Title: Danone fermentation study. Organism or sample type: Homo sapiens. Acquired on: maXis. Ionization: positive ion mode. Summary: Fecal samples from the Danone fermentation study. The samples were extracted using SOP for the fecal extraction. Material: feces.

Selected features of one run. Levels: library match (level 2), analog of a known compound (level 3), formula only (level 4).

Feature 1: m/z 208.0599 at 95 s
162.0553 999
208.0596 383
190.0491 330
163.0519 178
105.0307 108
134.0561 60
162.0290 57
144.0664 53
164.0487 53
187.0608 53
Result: Peaks explained: 190.0491 C10H8NO3+, 162.0553 C9H8NO2+. Ion formula C10H10NO4+; adduct and structure open. Estimated probability 0.99.

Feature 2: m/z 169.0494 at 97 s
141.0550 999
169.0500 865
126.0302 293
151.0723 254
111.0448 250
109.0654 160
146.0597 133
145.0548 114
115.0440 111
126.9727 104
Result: C8H9O4+; most likely C8H8O4 as [M+H]+. No structure assigned. Estimated probability 0.92.
Possible structures for C8H8O4 [M+H]+ (probability): 2,6-Dimethoxyquinone, COC1=CC(=O)C=C(OC)C1=O 0.13; Citreopyrone C, COc1cc(=O)oc(C=O)c1C 0.08; 3-ethylcyclohexane-1,2,4,5-tetrone, CCC1C(=O)C(=O)CC(=O)C1=O 0.06; something else 0.73

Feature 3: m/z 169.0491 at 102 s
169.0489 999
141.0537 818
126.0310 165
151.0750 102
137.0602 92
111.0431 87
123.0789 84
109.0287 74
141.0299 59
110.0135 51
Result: C8H9O4+; most likely C8H8O4 as [M+H]+. No structure assigned. Estimated probability 0.94.
Possible structures for C8H8O4 [M+H]+ (probability): 2,6-Dimethoxyquinone, COC1=CC(=O)C=C(OC)C1=O 0.29; Citreopyrone C, COc1cc(=O)oc(C=O)c1C 0.11; 3-methoxy-5-methylcyclohex-5-ene-1,2,4-trione, COC1C(=O)C(=O)C=C(C)C1=O 0.06; something else 0.54

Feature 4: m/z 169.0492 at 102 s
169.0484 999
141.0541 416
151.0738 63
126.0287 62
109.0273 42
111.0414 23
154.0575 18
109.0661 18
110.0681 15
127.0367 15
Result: C8H9O4+; most likely C8H8O4 as [M+H]+. No structure assigned. Estimated probability 1.00.
Possible structures for C8H8O4 [M+H]+ (probability): 2,6-Dimethoxyquinone, COC1=CC(=O)C=C(OC)C1=O 0.35; 3-hydroxy-4-methoxy-6-oxocyclohexa-2,4-diene-1-carbaldehyde, COC1=CC(=O)C(C=O)C=C1O 0.05; something else 0.60

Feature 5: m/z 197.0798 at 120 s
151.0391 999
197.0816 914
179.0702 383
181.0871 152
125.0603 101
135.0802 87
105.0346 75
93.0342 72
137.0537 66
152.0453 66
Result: C10H13O4+; most likely C10H12O4 as [M+H]+. No structure assigned. Estimated probability 0.93.
Possible structures for C10H12O4 [M+H]+ (probability): beta-Hydroxypropiovanillone, COc1cc(C(=O)CCO)ccc1O 0.34; Ethyl vanillate, CCOC(=O)c1ccc(O)c(OC)c1 0.07; 2,4'-dihydroxy-3'-methoxypropiophenone, COc1cc(C(=O)C(C)O)ccc1O 0.03; something else 0.56

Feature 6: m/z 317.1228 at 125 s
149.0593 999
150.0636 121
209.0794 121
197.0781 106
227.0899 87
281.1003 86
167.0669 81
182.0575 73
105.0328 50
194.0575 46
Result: Assigned ions: 227.0899 C11H15O5+, 209.0794 C11H13O4+, 149.0593 C9H9O2+. Ion formula C14H21O8+; adduct and structure open. Possibly formed in the source. Estimated probability 0.98.

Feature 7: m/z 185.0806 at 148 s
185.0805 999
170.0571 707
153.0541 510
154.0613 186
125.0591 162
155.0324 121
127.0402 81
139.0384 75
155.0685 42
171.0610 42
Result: C9H13O4+; most likely C9H12O4 as [M+H]+. No structure assigned. Class: Phenols. Estimated probability 0.94.

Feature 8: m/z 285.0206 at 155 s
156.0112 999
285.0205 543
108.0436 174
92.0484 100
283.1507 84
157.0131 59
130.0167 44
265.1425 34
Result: Sulfachloropyridazine, Nc1ccc(S(=O)(=O)Nc2ccc(Cl)nn2)cc1; C10H9ClN4O2S, [M+H]+. No standard was run. Class: Benzene and substituted derivatives. Estimated probability 0.90.
Possible structures for C10H9ClN4O2S [M+H]+ (probability): Sulfachloropyridazine, Nc1ccc(S(=O)(=O)Nc2ccc(Cl)nn2)cc1 0.90; Sulfaclozine, Nc1ccc(S(=O)(=O)Nc2cncc(Cl)n2)cc1 0.04; something else 0.06

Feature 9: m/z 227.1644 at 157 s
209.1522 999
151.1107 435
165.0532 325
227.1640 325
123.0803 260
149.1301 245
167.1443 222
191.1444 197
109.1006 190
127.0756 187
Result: Ion formula C13H23O3+; adduct and structure open. Estimated probability 0.97.

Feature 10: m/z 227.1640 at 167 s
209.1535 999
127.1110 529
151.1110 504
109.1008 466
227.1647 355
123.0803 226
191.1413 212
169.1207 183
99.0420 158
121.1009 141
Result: Fragments: 209.1535 C13H21O2+, 151.1110 C10H15O+, 127.1110 C8H15O+, 123.0803 C8H11O+, 121.1009 C9H13+, 109.1008 C8H13+. C13H23O3+; most likely C13H22O3 as [M+H]+. No structure assigned. Estimated probability 0.89.
Possible structures for C13H22O3 [M+H]+ (probability): 6,6-dimethyl-2,5,10-undecanetrione, CC(=O)CCCC(C)(C)C(=O)CCC(C)=O 0.19; something else 0.81

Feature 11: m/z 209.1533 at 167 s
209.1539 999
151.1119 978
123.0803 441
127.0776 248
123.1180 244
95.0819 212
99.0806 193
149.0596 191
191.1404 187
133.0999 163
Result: Ion formula C13H21O2+; adduct and structure open. Estimated probability 0.99.

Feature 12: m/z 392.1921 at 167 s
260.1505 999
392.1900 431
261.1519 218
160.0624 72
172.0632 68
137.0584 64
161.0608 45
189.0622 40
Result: C18H26N5O5+; most likely C18H25N5O5 as [M+H]+. No structure assigned. Estimated probability 0.93.
Possible structures for C18H25N5O5 [M+H]+ (probability): CCCCCC(O)c1cnc2c3ncn(C4OC(CO)C(O)C4O)c3ncn12 (in silico) 0.19; CCCCCC(O)C#Cc1nc(N)c2ncn(C3OC(CO)C(O)C3O)c2n1 0.12; something else 0.69

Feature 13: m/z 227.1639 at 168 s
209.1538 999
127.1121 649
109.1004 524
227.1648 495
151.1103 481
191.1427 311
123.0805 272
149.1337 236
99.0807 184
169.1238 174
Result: C13H23O3+; most likely C13H22O3 as [M+H]+. No structure assigned. Estimated probability 0.89.
Possible structures for C13H22O3 [M+H]+ (probability): 6,6-dimethyl-2,5,10-undecanetrione, CC(=O)CCCC(C)(C)C(=O)CCC(C)=O 0.19; something else 0.81

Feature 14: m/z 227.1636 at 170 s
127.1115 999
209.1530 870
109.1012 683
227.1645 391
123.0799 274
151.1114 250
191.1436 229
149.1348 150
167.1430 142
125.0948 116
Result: C13H23O3+; most likely C13H22O3 as [M+H]+. No structure assigned. Estimated probability 0.89.
Possible structures for C13H22O3 [M+H]+ (probability): 6,6-dimethyl-2,5,10-undecanetrione, CC(=O)CCCC(C)(C)C(=O)CCC(C)=O 0.19; something else 0.81

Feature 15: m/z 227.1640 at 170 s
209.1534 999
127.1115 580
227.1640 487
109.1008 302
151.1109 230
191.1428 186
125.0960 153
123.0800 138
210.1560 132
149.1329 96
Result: C13H23O3+; most likely C13H22O3 as [M+H]+. No structure assigned. Estimated probability 0.89.
Possible structures for C13H22O3 [M+H]+ (probability): 6,6-dimethyl-2,5,10-undecanetrione, CC(=O)CCCC(C)(C)C(=O)CCC(C)=O 0.19; something else 0.81

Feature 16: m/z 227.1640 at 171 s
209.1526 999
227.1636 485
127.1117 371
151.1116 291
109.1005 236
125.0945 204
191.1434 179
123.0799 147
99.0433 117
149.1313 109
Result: Fragments: 209.1526 C13H21O2+, 151.1116 C10H15O+, 127.1117 C8H15O+. C13H23O3+; most likely C13H22O3 as [M+H]+. No structure assigned. Estimated probability 0.89.
Possible structures for C13H22O3 [M+H]+ (probability): 6,6-dimethyl-2,5,10-undecanetrione, CC(=O)CCCC(C)(C)C(=O)CCC(C)=O 0.19; something else 0.81

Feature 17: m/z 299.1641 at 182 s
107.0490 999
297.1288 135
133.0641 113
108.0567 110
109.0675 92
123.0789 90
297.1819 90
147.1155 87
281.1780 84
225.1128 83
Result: Main product ions: 133.0641 C9H9O+, 107.0490 C7H7O+. Ion formula C19H23O3+; adduct and structure open. Estimated probability 0.99.

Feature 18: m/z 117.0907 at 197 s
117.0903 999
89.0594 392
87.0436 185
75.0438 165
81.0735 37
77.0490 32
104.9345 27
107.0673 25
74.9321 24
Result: Fragments: 89.0594 C4H9O2+, 87.0436 C4H7O2+. C6H13O2+; most likely C6H12O2 as [M+H]+. No structure assigned. Estimated probability 0.98.
Possible structures for C6H12O2 [M+H]+ (probability): hexanoate, CCCCCC(=O)O 0.37; 4-Methylvaleric acid, CC(C)CCC(=O)O 0.07; 2-Methylvaleric Acid, CCCC(C)C(=O)O 0.04; 2,2-dimethylbutyric acid, CCC(C)(C)C(=O)O 0.03; 2-ethylbutyric acid, CCC(CC)C(=O)O 0.03; something else 0.46

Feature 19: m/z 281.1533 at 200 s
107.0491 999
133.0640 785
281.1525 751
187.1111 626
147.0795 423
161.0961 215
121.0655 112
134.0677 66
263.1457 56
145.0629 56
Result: Ion formula C19H21O2+; adduct and structure open. Estimated probability 0.98.

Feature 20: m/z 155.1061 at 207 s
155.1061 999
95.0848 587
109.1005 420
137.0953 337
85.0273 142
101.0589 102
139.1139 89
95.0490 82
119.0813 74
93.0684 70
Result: Fragment formulas: 137.0953 C9H13O+, 109.1005 C8H13+, 95.0848 C7H11+. Ion formula C9H15O2+; adduct and structure open. Estimated probability 1.00.

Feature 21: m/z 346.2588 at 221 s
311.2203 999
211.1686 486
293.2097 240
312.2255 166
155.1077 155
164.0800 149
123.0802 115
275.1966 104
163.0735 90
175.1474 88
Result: C18H36NO5+; most likely C18H32O5 as [M+NH4]+. No structure assigned. Estimated probability 0.93.

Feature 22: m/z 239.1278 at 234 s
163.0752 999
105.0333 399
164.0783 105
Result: C13H19O4+; most likely C13H18O4 as [M+H]+. No structure assigned. Class: Benzene and substituted derivatives. Estimated probability 1.00.
Possible structures for C13H18O4 [M+H]+ (probability): 1-(2-hydroxypropoxy)propan-2-yl benzoate, CC(O)COCC(C)OC(=O)c1ccccc1 0.30; 3-(3-hydroxypropoxy)propyl benzoate, O=C(OCCCOCCCO)c1ccccc1 0.12; 2-(2-hydroxypropoxy)propyl benzoate, CC(O)COC(C)COC(=O)c1ccccc1 0.06; 1-(1-hydroxypropan-2-yloxy)propan-2-yl benzoate, CC(CO)OCC(C)OC(=O)c1ccccc1 0.06; 2-(1-hydroxypropan-2-yloxy)propyl benzoate, CC(CO)OC(C)COC(=O)c1ccccc1 0.03; something else 0.43

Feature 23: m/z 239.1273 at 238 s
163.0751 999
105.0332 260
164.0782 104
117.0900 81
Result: Main product ions: 163.0751 C10H11O2+, 105.0332 C7H5O+. C13H19O4+; most likely C13H18O4 as [M+H]+. No structure assigned. Class: Benzene and substituted derivatives. Estimated probability 1.00.
Possible structures for C13H18O4 [M+H]+ (probability): 1-(2-hydroxypropoxy)propan-2-yl benzoate, CC(O)COCC(C)OC(=O)c1ccccc1 0.30; 3-(3-hydroxypropoxy)propyl benzoate, O=C(OCCCOCCCO)c1ccccc1 0.12; 2-(2-hydroxypropoxy)propyl benzoate, CC(O)COC(C)COC(=O)c1ccccc1 0.06; 1-(1-hydroxypropan-2-yloxy)propan-2-yl benzoate, CC(CO)OCC(C)OC(=O)c1ccccc1 0.06; 2-(1-hydroxypropan-2-yloxy)propyl benzoate, CC(CO)OC(C)COC(=O)c1ccccc1 0.03; something else 0.43

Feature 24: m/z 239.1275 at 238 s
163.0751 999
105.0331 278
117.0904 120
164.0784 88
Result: C13H19O4+; most likely C13H18O4 as [M+H]+. No structure assigned. Class: Benzene and substituted derivatives. Estimated probability 1.00.
Possible structures for C13H18O4 [M+H]+ (probability): 1-(2-hydroxypropoxy)propan-2-yl benzoate, CC(O)COCC(C)OC(=O)c1ccccc1 0.30; 3-(3-hydroxypropoxy)propyl benzoate, O=C(OCCCOCCCO)c1ccccc1 0.12; 2-(2-hydroxypropoxy)propyl benzoate, CC(O)COC(C)COC(=O)c1ccccc1 0.06; 1-(1-hydroxypropan-2-yloxy)propan-2-yl benzoate, CC(CO)OCC(C)OC(=O)c1ccccc1 0.06; 2-(1-hydroxypropan-2-yloxy)propyl benzoate, CC(CO)OC(C)COC(=O)c1ccccc1 0.03; something else 0.43

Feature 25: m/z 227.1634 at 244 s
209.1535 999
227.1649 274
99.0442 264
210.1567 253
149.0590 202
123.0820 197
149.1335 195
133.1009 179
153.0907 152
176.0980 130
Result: Assigned ions: 209.1535 C13H21O2+, 133.1009 C10H13+, 99.0442 C5H7O2+. Ion formula C13H23O3+; adduct and structure open. Estimated probability 0.94.

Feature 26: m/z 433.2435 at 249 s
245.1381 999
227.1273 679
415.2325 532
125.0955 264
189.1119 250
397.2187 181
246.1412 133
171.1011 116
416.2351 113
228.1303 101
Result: Best ion formula, uncertain: C21H37O9+.

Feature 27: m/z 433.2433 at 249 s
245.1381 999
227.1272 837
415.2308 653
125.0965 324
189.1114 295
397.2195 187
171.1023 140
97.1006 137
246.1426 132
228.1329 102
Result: Best ion formula, uncertain: C21H37O9+.

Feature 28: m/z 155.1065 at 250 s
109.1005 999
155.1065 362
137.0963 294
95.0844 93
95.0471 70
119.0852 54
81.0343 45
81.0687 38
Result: Fragments: 137.0963 C9H13O+, 109.1005 C8H13+. C9H15O2+; most likely C9H14O2 as [M+H]+. No structure assigned. Estimated probability 0.98.
Possible structures for C9H14O2 [M+H]+ (probability): 2-nonen-4-olide, CCCCCC1C=CC(=O)O1 0.43; 2-butan-2-yl-2,3-dihydropyran-6-one, CCC(C)C1CC=CC(=O)O1 0.05; 2-butyl-3-methyl-2H-furan-5-one, CCCCC1OC(=O)C=C1C 0.03; something else 0.49

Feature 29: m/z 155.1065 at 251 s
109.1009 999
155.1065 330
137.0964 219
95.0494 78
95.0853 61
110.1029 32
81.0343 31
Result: Ion formula C9H15O2+; adduct and structure open. Estimated probability 1.00.

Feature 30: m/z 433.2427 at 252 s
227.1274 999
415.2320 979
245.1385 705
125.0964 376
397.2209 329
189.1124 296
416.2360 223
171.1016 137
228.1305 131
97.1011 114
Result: Best ion formula, uncertain: C21H37O9+.

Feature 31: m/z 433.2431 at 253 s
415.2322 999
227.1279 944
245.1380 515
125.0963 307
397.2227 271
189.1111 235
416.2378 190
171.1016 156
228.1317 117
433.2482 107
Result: Best ion formula, uncertain: C21H37O9+.

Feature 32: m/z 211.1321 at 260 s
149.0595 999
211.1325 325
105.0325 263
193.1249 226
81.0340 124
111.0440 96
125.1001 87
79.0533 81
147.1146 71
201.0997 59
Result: Ion formula C12H19O3+; adduct and structure open. Estimated probability 0.98.

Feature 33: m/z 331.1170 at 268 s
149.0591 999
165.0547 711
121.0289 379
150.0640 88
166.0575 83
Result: Fragment formulas: 165.0547 C9H9O3+, 149.0591 C9H9O2+, 121.0289 C7H5O2+. C18H19O6+; most likely C18H18O6 as [M+H]+. No structure assigned. Class: Benzene and substituted derivatives. Estimated probability 0.95.
Possible structures for C18H18O6 [M+H]+ (probability): O=C(OCCOCCOC(=O)c1ccc(O)cc1)c1ccccc1 (in silico) 0.15; O=C(OCCOCCOC(=O)c1ccccc1O)c1ccccc1 (in silico) 0.03; something else 0.82

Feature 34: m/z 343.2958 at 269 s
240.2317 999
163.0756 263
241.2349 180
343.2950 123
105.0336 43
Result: Ion formula C19H39N2O3+; adduct and structure open. Class: Carboxylic acids and derivatives. Estimated probability 1.00.

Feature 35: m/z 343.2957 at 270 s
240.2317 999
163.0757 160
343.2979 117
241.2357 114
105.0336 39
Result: Ion formula C19H39N2O3+; adduct and structure open. Class: Carboxylic acids and derivatives. Estimated probability 1.00.

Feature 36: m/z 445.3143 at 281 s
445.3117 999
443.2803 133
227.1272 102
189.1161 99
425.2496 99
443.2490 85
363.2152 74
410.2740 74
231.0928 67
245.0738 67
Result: Not annotated.

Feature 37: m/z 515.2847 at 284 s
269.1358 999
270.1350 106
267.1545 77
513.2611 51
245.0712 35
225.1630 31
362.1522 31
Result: Unknown.

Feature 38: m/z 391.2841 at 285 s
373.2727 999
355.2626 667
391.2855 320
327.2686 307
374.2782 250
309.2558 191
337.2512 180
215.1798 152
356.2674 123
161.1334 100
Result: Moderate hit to 12-Ketolithocholic acid, CC(CCC(=O)O)C1CCC2C3CCC4CC(O)CCC4(C)C3CC(=O)C12C; C24H38O4 as [M+H]+. The formula is firmer than the structure. The spectrum does not separate it from 3a,7k-chenodeoxy-cholic-acid (CC(CCC(=O)O)C1CCC2C3C(=O)CC4CC(O)CCC4(C)C3CCC12C). Class: Lipids and lipid-like molecules > Steroids and steroid derivatives.
